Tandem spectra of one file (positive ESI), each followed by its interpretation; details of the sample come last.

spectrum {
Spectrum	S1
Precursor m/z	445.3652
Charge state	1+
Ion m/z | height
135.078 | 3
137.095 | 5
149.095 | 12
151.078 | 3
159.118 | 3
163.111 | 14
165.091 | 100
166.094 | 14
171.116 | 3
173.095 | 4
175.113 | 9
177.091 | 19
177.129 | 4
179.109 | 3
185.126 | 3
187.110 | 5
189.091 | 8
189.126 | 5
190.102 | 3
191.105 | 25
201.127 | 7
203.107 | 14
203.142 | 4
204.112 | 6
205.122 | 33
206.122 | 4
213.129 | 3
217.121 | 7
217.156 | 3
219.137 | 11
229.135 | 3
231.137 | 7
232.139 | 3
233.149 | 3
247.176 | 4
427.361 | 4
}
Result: Ion formula C29H49O3+; adduct and structure open. Likely class: Prenol lipids. Observed at 703 s.
Possible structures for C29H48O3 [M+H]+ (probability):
0.07 Cc1c(C)c2c(c(C)c1O)CC(=O)C(C)(CCCC(C)CCCC(C)CCCC(C)C)O2
0.05 Cc1c(C)c2c(c(C)c1O)CCC(C)(CCCC(C)CCCC(C)CCCC(C)C=O)O2 (in silico)
0.88 not listed
Annotated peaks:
231.137 C15H19O2+
219.137 C14H19O2+
205.122 C13H17O2+
203.142 C14H19O+
203.107 C13H15O2+
201.127 C14H17O+
191.105 C12H15O2+
189.126 C13H17O+
189.091 C12H13O2+
187.110 C13H15O+
177.091 C11H13O2+
165.091 C10H13O2+
163.111 C11H15O+
149.095 C10H13O+

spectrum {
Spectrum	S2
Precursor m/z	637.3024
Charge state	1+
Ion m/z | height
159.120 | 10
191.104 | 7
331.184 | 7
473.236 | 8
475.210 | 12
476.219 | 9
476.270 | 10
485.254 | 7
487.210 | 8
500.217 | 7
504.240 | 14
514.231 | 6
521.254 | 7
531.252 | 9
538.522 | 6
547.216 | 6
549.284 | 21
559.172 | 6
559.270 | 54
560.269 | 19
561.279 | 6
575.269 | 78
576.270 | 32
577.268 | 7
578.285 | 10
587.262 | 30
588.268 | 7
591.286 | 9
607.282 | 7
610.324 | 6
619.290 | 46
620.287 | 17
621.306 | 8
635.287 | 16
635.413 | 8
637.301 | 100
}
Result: Formula only (level 4): C35H37FN8O3, [M+H]+. Observed at 802 s.
Annotated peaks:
637.301 C35H38FN8O3+ (precursor)
619.290 C35H36FN8O2+ loss of H2O
588.268 C34H34N7O3+ loss of CH4FN
587.262 C34H33N7O3+•
578.285 C33H36N7O3+ loss of C2H2FN
576.270 C33H34N7O3+ loss of C2H4FN
575.269 C33H32FN8O+ loss of C2H6O2
560.269 C34H33FN6O+•
547.216 C30H27N8O3+ loss of C5H11F
331.184 C24H24F+

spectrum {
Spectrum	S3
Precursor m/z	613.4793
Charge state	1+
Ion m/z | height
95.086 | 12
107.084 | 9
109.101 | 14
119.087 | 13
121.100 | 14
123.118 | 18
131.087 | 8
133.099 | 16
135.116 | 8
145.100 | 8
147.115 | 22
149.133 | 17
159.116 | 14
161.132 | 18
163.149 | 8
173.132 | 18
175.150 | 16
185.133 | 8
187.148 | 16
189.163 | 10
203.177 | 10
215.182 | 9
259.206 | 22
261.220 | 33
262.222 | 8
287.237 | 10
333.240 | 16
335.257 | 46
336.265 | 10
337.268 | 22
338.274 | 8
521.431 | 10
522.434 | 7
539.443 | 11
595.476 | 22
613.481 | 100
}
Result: C39H65O5+; most likely C39H64O5 as [M+H]+. No structure assigned. Observed at 855 s.
Annotated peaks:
613.481 C39H65O5+ (precursor)
539.443 C36H59O3+ loss of C3H6O2
336.265 C21H36O3+•
335.257 C21H35O3+
333.240 C21H33O3+
287.237 C20H31O+
261.220 C18H29O+
259.206 C18H27O+
189.163 C14H21+
187.148 C14H19+
185.133 C14H17+
173.132 C13H17+
161.132 C12H17+
159.116 C12H15+
149.133 C11H17+
145.100 C11H13+
135.116 C10H15+
121.100 C9H13+
109.101 C8H13+
107.084 C8H11+
95.086 C7H11+

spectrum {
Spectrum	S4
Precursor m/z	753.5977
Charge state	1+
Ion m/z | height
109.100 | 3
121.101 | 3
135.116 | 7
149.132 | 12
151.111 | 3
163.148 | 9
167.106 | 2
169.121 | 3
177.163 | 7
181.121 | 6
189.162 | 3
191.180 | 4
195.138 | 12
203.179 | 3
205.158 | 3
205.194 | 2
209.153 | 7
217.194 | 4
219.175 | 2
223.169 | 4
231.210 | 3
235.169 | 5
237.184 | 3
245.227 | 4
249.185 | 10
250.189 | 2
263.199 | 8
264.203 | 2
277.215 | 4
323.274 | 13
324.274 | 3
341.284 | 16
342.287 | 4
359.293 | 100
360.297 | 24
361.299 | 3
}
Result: Ion formula C48H81O6+; adduct and structure open. Observed at 530 s.
Annotated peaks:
359.293 C24H39O2+
341.284 C24H37O+
323.274 C24H35+
277.215 C18H29O2+
263.199 C17H27O2+
249.185 C16H25O2+
245.227 C18H29+
235.169 C15H23O2+
223.169 C14H23O2+
209.153 C13H21O2+
195.138 C12H19O2+
181.121 C11H17O2+
177.163 C13H21+
163.148 C12H19+
149.132 C11H17+
135.116 C10H15+

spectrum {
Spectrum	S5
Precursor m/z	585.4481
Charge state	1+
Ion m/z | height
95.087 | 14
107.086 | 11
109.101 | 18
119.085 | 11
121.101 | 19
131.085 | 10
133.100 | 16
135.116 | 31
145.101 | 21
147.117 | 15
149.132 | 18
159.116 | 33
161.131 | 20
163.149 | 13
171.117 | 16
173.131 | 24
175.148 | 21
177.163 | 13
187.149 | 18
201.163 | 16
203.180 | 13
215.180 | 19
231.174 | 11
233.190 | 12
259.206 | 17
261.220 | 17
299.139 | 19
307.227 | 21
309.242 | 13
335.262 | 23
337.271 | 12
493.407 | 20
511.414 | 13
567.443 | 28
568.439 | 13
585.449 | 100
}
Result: Best ion formula, uncertain: C37H61O5+. Observed at 805 s.
Annotated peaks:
585.449 C37H61O5+ (precursor)
511.414 C34H55O3+ loss of C3H6O2
337.271 C21H37O3+
309.242 C19H33O3+
307.227 C19H31O3+
261.220 C18H29O+
259.206 C18H27O+
233.190 C16H25O+
231.174 C16H23O+
215.180 C16H23+
203.180 C15H23+
201.163 C15H21+
177.163 C13H21+
175.148 C13H19+
171.117 C13H15+
161.131 C12H17+
159.116 C12H15+
149.132 C11H17+
147.117 C11H15+
145.101 C11H13+
135.116 C10H15+
133.100 C10H13+
131.085 C10H11+
121.101 C9H13+
119.085 C9H11+
109.101 C8H13+
107.086 C8H11+

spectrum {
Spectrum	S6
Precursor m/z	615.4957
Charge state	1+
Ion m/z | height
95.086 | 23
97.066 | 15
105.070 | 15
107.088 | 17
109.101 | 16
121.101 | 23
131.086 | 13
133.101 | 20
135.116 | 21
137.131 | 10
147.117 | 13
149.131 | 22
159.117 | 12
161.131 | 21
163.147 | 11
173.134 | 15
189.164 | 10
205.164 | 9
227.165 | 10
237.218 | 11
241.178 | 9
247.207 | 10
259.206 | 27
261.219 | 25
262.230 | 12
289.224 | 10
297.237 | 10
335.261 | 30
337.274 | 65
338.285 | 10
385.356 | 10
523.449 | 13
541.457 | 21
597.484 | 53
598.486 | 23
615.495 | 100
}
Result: C39H67O5+; most likely C39H66O5 as [M+H]+. No structure assigned. Observed at 892 s.
Annotated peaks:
615.495 C39H67O5+ (precursor)
597.484 C39H65O4+ loss of H2O
523.449 C36H59O2+ loss of C3H8O3
337.274 C21H37O3+
262.230 C18H30O+•
259.206 C18H27O+
189.164 C14H21+
159.117 C12H15+
149.131 C11H17+
147.117 C11H15+
137.131 C10H17+
135.116 C10H15+
133.101 C10H13+
131.086 C10H11+
121.101 C9H13+
109.101 C8H13+
105.070 C8H9+
95.086 C7H11+

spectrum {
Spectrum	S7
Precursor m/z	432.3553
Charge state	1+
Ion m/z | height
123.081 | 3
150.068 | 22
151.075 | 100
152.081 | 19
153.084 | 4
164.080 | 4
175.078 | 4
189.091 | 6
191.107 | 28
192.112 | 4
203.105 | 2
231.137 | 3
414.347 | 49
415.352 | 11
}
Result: Formula C26H45N3O2 ([M+H]+), rings plus double bonds: 6. No structure assigned. Observed at 751 s.
Annotated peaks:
414.347 C26H44N3O+ loss of H2O
191.107 C12H15O2+
189.091 C12H13O2+
151.075 C9H11O2+
150.068 C9H10O2+•

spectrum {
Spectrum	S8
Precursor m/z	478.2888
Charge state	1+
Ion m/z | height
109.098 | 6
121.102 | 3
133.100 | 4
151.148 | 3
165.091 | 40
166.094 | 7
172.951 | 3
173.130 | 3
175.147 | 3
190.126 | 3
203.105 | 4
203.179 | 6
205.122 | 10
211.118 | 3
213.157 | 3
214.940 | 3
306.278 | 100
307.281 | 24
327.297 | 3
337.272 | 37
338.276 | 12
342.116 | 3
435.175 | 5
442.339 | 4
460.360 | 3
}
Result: Lipid: LPE 18:2 (C23H44NO7P, [M+H]+). The chain is known only by its carbons and double bonds. Observed at 391 s.
Annotated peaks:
337.272 C21H37O3+ loss of C2H8NO4P
306.278 C20H36NO+ loss of C3H9O6P
205.122 C13H17O2+
203.179 C15H23+
165.091 C10H13O2+

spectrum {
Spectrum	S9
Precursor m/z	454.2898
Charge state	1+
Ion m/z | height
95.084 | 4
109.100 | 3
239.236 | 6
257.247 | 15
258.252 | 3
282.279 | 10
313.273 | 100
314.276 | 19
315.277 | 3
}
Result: Fragments are those of a lysophosphatidylethanolamine. Mass fits LPE 16:0, C21H44NO7P, as [M+H]+. Branching and the place of the chain on the backbone are not determined. Observed at 411 s.
Annotated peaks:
313.273 C19H37O3+ loss of C2H8NO4P
282.279 C18H36NO+ loss of C3H9O6P
257.247 C16H33O2+ loss of C5H12NO5P
239.236 C16H31O+

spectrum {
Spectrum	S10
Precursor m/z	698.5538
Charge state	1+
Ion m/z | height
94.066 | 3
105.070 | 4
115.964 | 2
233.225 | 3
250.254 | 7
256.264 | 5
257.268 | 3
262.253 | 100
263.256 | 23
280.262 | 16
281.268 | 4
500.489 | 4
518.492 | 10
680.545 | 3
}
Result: C40H76NO8+; most likely C40H75NO8 as [M+H]+. No structure assigned. Observed at 835 s.
Annotated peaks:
518.492 C34H64NO2+ loss of C6H12O6
280.262 C18H34NO+
262.253 C18H32N+
256.264 C16H34NO+

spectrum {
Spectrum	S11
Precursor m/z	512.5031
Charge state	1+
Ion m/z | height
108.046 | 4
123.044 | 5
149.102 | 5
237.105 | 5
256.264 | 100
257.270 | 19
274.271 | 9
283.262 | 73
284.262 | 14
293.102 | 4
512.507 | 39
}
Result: Ion formula C32H66NO3+; adduct and structure open. Observed at 741 s.
Annotated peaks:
512.507 C32H66NO3+ (precursor)
283.262 C18H35O2+
256.264 C16H34NO+

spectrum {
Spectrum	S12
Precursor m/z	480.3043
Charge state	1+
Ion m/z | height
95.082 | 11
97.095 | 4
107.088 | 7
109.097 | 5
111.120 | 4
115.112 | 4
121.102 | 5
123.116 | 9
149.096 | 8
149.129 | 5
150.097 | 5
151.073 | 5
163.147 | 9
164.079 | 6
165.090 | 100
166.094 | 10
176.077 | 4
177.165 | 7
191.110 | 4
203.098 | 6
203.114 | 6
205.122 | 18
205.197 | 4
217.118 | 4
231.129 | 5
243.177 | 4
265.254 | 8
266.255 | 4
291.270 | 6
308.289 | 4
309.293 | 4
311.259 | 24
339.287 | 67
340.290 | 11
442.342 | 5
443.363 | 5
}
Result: [M+H]+ of LPE 18:1, C23H46NO7P (rule-based lipid annotation). Observed at 431 s.
Annotated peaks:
339.287 C21H39O3+ loss of C2H8NO4P
311.259 C19H35O3+ loss of C4H12NO4P
205.122 C13H17O2+
165.090 C10H13O2+
163.147 C12H19+
149.096 C10H13O+
123.116 C9H15+

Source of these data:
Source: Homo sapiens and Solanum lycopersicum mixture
Instrument: maXis
Preparation in this study: Extraction in 70/30 MeOH/water, Oasis HLB SPE, resuspension with amitriptyline internal standard. UHPLC on Kinetex C18 or C18 polar columns, Maxis II qTOF, positive mode, triplicate injections.
Extract: 70/30 methanol/water, SPE Oasis HLB
Serum percent: 0
Material: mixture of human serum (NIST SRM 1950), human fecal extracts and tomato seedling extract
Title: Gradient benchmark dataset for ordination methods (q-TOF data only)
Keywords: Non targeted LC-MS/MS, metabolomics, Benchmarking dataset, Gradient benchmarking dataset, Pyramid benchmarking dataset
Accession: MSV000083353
